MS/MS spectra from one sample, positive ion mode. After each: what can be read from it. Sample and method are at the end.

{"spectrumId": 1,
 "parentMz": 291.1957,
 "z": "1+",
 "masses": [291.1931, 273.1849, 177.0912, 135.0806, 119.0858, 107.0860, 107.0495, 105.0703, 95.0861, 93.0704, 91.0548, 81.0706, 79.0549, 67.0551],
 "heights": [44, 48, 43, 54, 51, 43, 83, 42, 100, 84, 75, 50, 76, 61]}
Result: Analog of FA 18:4;O; mass difference -2.0157, -H2. Ion C18H27O3+, neutral C18H26O3. Probably two fewer hydrogens (one more ring or double bond); the site is not known. Treat the relationship as a lead only. Energy setting: 27.5.
Peak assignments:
67.0551 C5H7+
79.0549 C6H7+
81.0706 C6H9+
91.0548 C7H7+
93.0704 C7H9+ (C11H18O3 lost)
95.0861 C7H11+ (C11H16O3 lost)
105.0703 C8H9+ (C10H18O3 lost)
107.0495 C7H7O+ (C11H20O2 lost)
107.0860 C8H11+ (C10H16O3 lost)
119.0858 C9H11+ (C9H16O3 lost)
135.0806 C9H11O+ (C9H16O2 lost)
273.1849 C18H25O2+ (H2O lost)
291.1931 C18H27O3+ (precursor)

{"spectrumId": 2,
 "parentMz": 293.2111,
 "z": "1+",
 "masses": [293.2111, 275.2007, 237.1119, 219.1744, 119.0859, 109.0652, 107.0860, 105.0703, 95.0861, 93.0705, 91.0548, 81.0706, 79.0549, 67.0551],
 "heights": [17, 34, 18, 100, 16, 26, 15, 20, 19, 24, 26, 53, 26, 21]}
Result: Composition C18H29O3+; not identified further. Energy setting: 27.5.
Peak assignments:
67.0551 C5H7+
79.0549 C6H7+
81.0706 C6H9+
91.0548 C7H7+
93.0705 C7H9+
95.0861 C7H11+ (C11H18O3 lost)
105.0703 C8H9+ (C10H20O3 lost)
107.0860 C8H11+ (C10H18O3 lost)
109.0652 C7H9O+ (C11H20O2 lost)
119.0859 C9H11+ (C9H18O3 lost)
219.1744 C15H23O+ (C3H6O2 lost)
275.2007 C18H27O2+ (H2O lost)
293.2111 C18H29O3+ (precursor)

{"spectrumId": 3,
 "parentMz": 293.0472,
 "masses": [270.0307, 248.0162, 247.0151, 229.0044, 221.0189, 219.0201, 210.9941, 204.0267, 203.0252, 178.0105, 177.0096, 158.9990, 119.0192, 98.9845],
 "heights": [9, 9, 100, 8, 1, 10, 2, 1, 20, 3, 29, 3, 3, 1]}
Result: Not annotated. Energy setting: 27.5.

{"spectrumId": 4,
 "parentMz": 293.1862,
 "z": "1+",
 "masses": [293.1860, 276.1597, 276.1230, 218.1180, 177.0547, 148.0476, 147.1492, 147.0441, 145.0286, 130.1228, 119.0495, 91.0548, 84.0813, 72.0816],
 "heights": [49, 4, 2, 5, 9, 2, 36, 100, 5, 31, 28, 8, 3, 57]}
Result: C16H25N2O3+; most likely C16H24N2O3 as [M+H]+. No structure assigned. Energy setting: 27.5.
Candidates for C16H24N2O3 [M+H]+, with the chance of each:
O=C(C=Cc1ccc(O)cc1)NCCCCNCCCO (in silico) 0.07
NCCCCN(CCCO)C(=O)C=Cc1ccc(O)cc1 (in silico) 0.03
NCCCCNCCCOC(=O)C=Cc1ccc(O)cc1 (in silico) 0.03
something else 0.87
Peak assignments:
72.0816 C4H10N+
91.0548 C7H7+
119.0495 C8H7O+ (C8H18N2O2 lost)
130.1228 C7H16NO+ (C9H9NO2 lost)
145.0286 C9H5O2+ (C7H20N2O lost)
147.0441 C9H7O2+ (C7H18N2O lost)
147.1492 C7H19N2O+ (C9H6O2 lost)
177.0547 C10H9O3+ (C6H16N2 lost)
218.1180 C13H16NO2+ (C3H9NO lost)
276.1597 C16H22NO3+ (NH3 lost)
293.1860 C16H25N2O3+ (precursor)

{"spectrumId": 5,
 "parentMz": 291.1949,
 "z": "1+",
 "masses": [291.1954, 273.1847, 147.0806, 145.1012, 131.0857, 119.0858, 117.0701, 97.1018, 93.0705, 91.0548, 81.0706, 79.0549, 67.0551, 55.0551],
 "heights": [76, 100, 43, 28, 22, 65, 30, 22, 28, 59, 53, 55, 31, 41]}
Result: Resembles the [M+H]+ spectrum of FA 18:4;O (m/z 293.2111); the precursor differs by -H2. Likely C18H26O3, observed as [M+H]+. Probably two fewer hydrogens (one more ring or double bond); the site is not known. The formula is firmer than the structure. Energy setting: 27.5.
Peak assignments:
55.0551 C4H7+
67.0551 C5H7+
79.0549 C6H7+
81.0706 C6H9+
91.0548 C7H7+
93.0705 C7H9+ (C11H18O3 lost)
97.1018 C7H13+ (C11H14O3 lost)
117.0701 C9H9+ (C9H18O3 lost)
119.0858 C9H11+ (C9H16O3 lost)
131.0857 C10H11+ (C8H16O3 lost)
145.1012 C11H13+ (C7H14O3 lost)
147.0806 C10H11O+ (C8H16O2 lost)
273.1847 C18H25O2+ (H2O lost)
291.1954 C18H27O3+ (precursor)

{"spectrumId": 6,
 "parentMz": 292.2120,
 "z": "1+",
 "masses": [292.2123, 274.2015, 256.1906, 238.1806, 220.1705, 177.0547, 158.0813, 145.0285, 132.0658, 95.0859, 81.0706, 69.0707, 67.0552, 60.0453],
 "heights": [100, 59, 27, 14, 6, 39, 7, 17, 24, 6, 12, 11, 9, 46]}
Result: C14H30NO5+; most likely C14H29NO5 as [M+H]+. No structure assigned. Class: Pyrrolidines. Energy setting: 27.5.
Peak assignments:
60.0453 C2H6NO+
67.0552 C5H7+
69.0707 C5H9+
81.0706 C6H9+
95.0859 C7H11+ (C7H19NO5 lost)
132.0658 C5H10NO3+ (C9H20O2 lost)
158.0813 C7H12NO3+ (C7H18O2 lost)
220.1705 C14H22NO+ (H8O4 lost)
238.1806 C14H24NO2+ (3 H2O lost)
256.1906 C14H26NO3+ (2 H2O lost)
274.2015 C14H28NO4+ (H2O lost)
292.2123 C14H30NO5+ (precursor)

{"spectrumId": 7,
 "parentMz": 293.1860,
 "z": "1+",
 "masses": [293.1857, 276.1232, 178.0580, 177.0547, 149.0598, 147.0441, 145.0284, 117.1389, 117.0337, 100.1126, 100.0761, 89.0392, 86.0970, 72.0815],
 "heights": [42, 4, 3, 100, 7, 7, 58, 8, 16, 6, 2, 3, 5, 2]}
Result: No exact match. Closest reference: Feruloylputrescine, COc1cc(C=CC(=O)NCCCCN)ccc1O ([M+H]+ 265.1547), shifted by +28.0313 (+C2H4). Ion C16H25N2O3+, neutral C16H24N2O3. The scaffold is a hypothesis. Energy setting: 27.5.
Peak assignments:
72.0815 C4H10N+
89.0392 C7H5+
100.1126 C6H14N+ (C10H11NO3 lost)
117.0337 C8H5O+ (C8H20N2O2 lost)
117.1389 C6H17N2+ (C10H8O3 lost)
145.0284 C9H5O2+ (C7H20N2O lost)
147.0441 C9H7O2+ (C7H18N2O lost)
149.0598 C9H9O2+ (C7H16N2O lost)
177.0547 C10H9O3+ (C6H16N2 lost)
293.1857 C16H25N2O3+ (precursor)

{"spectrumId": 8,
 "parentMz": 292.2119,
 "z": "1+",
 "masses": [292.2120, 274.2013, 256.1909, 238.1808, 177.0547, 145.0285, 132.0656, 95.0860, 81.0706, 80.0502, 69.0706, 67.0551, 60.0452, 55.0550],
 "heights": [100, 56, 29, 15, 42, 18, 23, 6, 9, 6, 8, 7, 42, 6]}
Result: C14H30NO5+; most likely C14H29NO5 as [M+H]+. No structure assigned. Class: Pyrrolidines. Energy setting: 27.5.
Peak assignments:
55.0550 C4H7+
60.0452 C2H6NO+
67.0551 C5H7+
69.0706 C5H9+
80.0502 C5H6N+
81.0706 C6H9+
95.0860 C7H11+ (C7H19NO5 lost)
132.0656 C5H10NO3+ (C9H20O2 lost)
238.1808 C14H24NO2+ (3 H2O lost)
256.1909 C14H26NO3+ (2 H2O lost)
274.2013 C14H28NO4+ (H2O lost)
292.2120 C14H30NO5+ (precursor)

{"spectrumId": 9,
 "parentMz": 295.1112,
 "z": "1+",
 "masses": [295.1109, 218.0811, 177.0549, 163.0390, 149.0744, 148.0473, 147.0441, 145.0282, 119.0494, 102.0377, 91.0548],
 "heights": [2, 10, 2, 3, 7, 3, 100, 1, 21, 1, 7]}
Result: C14H19N2O3S+; most likely C14H18N2O3S as [M+H]+. No structure assigned. Energy setting: 27.5.
Candidates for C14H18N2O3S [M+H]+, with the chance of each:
O=C(C=Cc1ccc(O)cc1)NCCC(=O)NCCS (in silico) 0.17
something else 0.83
Peak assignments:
91.0548 C7H7+
119.0494 C8H7O+ (C6H12N2O2S lost)
147.0441 C9H7O2+ (C5H12N2OS lost)
149.0744 C5H13N2OS+ (C9H6O2 lost)
218.0811 C12H12NO3+ (C2H7NS lost)
295.1109 C14H19N2O3S+ (precursor)

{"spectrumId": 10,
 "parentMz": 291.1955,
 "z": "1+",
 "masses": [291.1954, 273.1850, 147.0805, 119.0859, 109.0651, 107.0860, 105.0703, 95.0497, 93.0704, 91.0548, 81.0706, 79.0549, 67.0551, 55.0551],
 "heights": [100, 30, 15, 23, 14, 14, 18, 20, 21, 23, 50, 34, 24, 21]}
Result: Composition C18H27O3+; not identified further. Energy setting: 27.5.
Peak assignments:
55.0551 C4H7+
67.0551 C5H7+
79.0549 C6H7+
81.0706 C6H9+
91.0548 C7H7+
93.0704 C7H9+ (C11H18O3 lost)
95.0497 C6H7O+ (C12H20O2 lost)
105.0703 C8H9+ (C10H18O3 lost)
107.0860 C8H11+ (C10H16O3 lost)
109.0651 C7H9O+ (C11H18O2 lost)
119.0859 C9H11+ (C9H16O3 lost)
147.0805 C10H11O+ (C8H16O2 lost)
273.1850 C18H25O2+ (H2O lost)
291.1954 C18H27O3+ (precursor)

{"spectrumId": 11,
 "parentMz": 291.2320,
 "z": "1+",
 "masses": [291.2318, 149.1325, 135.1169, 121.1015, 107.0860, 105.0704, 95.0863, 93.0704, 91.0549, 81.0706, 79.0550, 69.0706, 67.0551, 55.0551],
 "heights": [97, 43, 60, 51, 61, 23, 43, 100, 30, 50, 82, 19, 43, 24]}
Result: Composition C19H31O2+; not identified further. Class: Fatty Acyls. Energy setting: 27.5.
Peak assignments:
55.0551 C4H7+
67.0551 C5H7+
69.0706 C5H9+
79.0550 C6H7+
81.0706 C6H9+
91.0549 C7H7+
93.0704 C7H9+ (C12H22O2 lost)
95.0863 C7H11+ (C12H20O2 lost)
105.0704 C8H9+ (C11H22O2 lost)
107.0860 C8H11+ (C11H20O2 lost)
121.1015 C9H13+ (C10H18O2 lost)
135.1169 C10H15+ (C9H16O2 lost)
149.1325 C11H17+ (C8H14O2 lost)
291.2318 C19H31O2+ (precursor)

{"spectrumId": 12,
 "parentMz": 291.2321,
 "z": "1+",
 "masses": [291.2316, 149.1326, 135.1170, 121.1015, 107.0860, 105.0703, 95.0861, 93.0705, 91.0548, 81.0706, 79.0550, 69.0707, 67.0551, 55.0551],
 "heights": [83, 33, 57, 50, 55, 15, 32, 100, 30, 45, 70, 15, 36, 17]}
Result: Composition C19H31O2+; not identified further. Class: Fatty Acyls. Energy setting: 27.5.
Peak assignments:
55.0551 C4H7+
67.0551 C5H7+
69.0707 C5H9+
79.0550 C6H7+
81.0706 C6H9+
91.0548 C7H7+
93.0705 C7H9+ (C12H22O2 lost)
95.0861 C7H11+ (C12H20O2 lost)
105.0703 C8H9+ (C11H22O2 lost)
107.0860 C8H11+ (C11H20O2 lost)
121.1015 C9H13+ (C10H18O2 lost)
135.1170 C10H15+ (C9H16O2 lost)
149.1326 C11H17+ (C8H14O2 lost)
291.2316 C19H31O2+ (precursor)

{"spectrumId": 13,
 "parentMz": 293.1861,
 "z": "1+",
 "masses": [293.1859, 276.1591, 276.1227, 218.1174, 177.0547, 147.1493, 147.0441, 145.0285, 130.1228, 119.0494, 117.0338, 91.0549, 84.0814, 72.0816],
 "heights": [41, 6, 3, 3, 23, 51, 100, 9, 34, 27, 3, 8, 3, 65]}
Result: C16H25N2O3+; most likely C16H24N2O3 as [M+H]+. No structure assigned. Energy setting: 27.5.
Candidates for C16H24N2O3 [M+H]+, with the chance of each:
O=C(C=Cc1ccc(O)cc1)NCCCCNCCCO (in silico) 0.07
NCCCCN(CCCO)C(=O)C=Cc1ccc(O)cc1 (in silico) 0.03
NCCCCNCCCOC(=O)C=Cc1ccc(O)cc1 (in silico) 0.03
something else 0.87
Peak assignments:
72.0816 C4H10N+
91.0549 C7H7+
119.0494 C8H7O+ (C8H18N2O2 lost)
130.1228 C7H16NO+ (C9H9NO2 lost)
145.0285 C9H5O2+ (C7H20N2O lost)
147.0441 C9H7O2+ (C7H18N2O lost)
147.1493 C7H19N2O+ (C9H6O2 lost)
177.0547 C10H9O3+ (C6H16N2 lost)
276.1591 C16H22NO3+ (NH3 lost)
293.1859 C16H25N2O3+ (precursor)

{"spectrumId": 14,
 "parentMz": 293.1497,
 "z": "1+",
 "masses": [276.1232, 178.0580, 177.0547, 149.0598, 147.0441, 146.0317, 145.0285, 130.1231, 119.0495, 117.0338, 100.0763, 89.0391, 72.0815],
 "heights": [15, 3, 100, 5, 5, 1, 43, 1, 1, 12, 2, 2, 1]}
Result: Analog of Feruloylputrescine (COc1cc(C=CC(=O)NCCCCN)ccc1O); mass difference +27.9949, +CO. So [M+H]+ of C15H20N2O4. Energy setting: 27.5.
Peak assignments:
72.0815 C4H10N+
89.0391 C7H5+
100.0763 C5H10NO+ (C10H11NO3 lost)
117.0338 C8H5O+ (C7H16N2O3 lost)
145.0285 C9H5O2+ (C6H16N2O2 lost)
147.0441 C9H7O2+ (C6H14N2O2 lost)
149.0598 C9H9O2+ (C6H12N2O2 lost)
177.0547 C10H9O3+ (C5H12N2O lost)
276.1232 C15H18NO4+ (NH3 lost)

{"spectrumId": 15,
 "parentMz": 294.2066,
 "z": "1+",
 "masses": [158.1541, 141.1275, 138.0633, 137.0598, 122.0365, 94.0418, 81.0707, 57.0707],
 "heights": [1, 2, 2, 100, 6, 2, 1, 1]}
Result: Composition C17H28NO3+; not identified further. Class: Phenols. Energy setting: 27.5.
Peak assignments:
137.0598 C8H9O2+ (C9H19NO lost)

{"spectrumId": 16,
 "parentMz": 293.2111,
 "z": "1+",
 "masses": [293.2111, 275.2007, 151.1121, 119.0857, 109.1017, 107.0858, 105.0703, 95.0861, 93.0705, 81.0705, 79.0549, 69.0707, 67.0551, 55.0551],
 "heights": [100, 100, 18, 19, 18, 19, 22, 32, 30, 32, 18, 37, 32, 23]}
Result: C18H29O3+; most likely C18H28O3 as [M+H]+. No structure assigned. Class: Fatty Acyls. Energy setting: 27.5.
Peak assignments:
55.0551 C4H7+
67.0551 C5H7+
69.0707 C5H9+
79.0549 C6H7+
81.0705 C6H9+
93.0705 C7H9+
95.0861 C7H11+ (C11H18O3 lost)
105.0703 C8H9+ (C10H20O3 lost)
107.0858 C8H11+ (C10H18O3 lost)
109.1017 C8H13+ (C10H16O3 lost)
119.0857 C9H11+ (C9H18O3 lost)
151.1121 C10H15O+ (C8H14O2 lost)
275.2007 C18H27O2+ (H2O lost)
293.2111 C18H29O3+ (precursor)

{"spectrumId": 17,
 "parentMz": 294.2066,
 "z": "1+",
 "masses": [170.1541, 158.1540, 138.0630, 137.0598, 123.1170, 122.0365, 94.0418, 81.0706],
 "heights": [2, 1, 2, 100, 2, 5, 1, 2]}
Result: Composition C17H28NO3+; not identified further. Class: Phenols. Energy setting: 27.5.
Peak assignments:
137.0598 C8H9O2+ (C9H19NO lost)

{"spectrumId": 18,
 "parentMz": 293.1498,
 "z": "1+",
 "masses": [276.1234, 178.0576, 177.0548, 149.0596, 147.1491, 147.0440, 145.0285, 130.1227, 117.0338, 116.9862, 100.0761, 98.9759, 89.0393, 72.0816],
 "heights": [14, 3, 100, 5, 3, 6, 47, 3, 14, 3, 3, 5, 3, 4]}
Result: C15H21N2O4+; most likely C15H20N2O4 as [M+H]+. No structure assigned. Class: Cinnamic acids and derivatives. Energy setting: 27.5.
Peak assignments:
117.0338 C8H5O+ (C7H16N2O3 lost)
145.0285 C9H5O2+ (C6H16N2O2 lost)
147.0440 C9H7O2+ (C6H14N2O2 lost)
149.0596 C9H9O2+ (C6H12N2O2 lost)
177.0548 C10H9O3+ (C5H12N2O lost)
276.1234 C15H18NO4+ (NH3 lost)

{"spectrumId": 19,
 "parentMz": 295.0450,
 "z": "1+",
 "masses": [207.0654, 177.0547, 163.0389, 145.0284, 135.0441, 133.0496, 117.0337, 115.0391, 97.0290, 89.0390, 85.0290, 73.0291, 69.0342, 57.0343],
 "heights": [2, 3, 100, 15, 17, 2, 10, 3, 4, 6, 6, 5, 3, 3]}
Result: Composition C13H11O8+; not identified further. Class: Cinnamic acids and derivatives. Energy setting: 27.5.
Peak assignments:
73.0291 C3H5O2+
85.0290 C4H5O2+
89.0390 C7H5+
117.0337 C8H5O+ (C5H6O7 lost)
135.0441 C8H7O2+ (C5H4O6 lost)
145.0284 C9H5O2+ (C4H6O6 lost)
163.0389 C9H7O3+ (C4H4O5 lost)

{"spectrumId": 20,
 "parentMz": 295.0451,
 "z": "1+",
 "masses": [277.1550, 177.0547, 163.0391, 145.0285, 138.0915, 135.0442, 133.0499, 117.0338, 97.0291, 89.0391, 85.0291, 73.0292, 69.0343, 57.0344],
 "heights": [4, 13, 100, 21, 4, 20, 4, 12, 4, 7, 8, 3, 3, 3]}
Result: Composition C13H11O8+; not identified further. Class: Cinnamic acids and derivatives. Energy setting: 27.5.
Peak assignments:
85.0291 C4H5O2+
89.0391 C7H5+
117.0338 C8H5O+ (C5H6O7 lost)
135.0442 C8H7O2+ (C5H4O6 lost)
145.0285 C9H5O2+ (C4H6O6 lost)
163.0391 C9H7O3+ (C4H4O5 lost)
177.0547 C10H9O3+ (C3H2O5 lost)

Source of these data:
Source given for the study: Sagittaria trifolia
Acquired on: Q Exactive
Project: Reference metabolome of Sagittaria trifolia, several tissues, redundant spectra removed
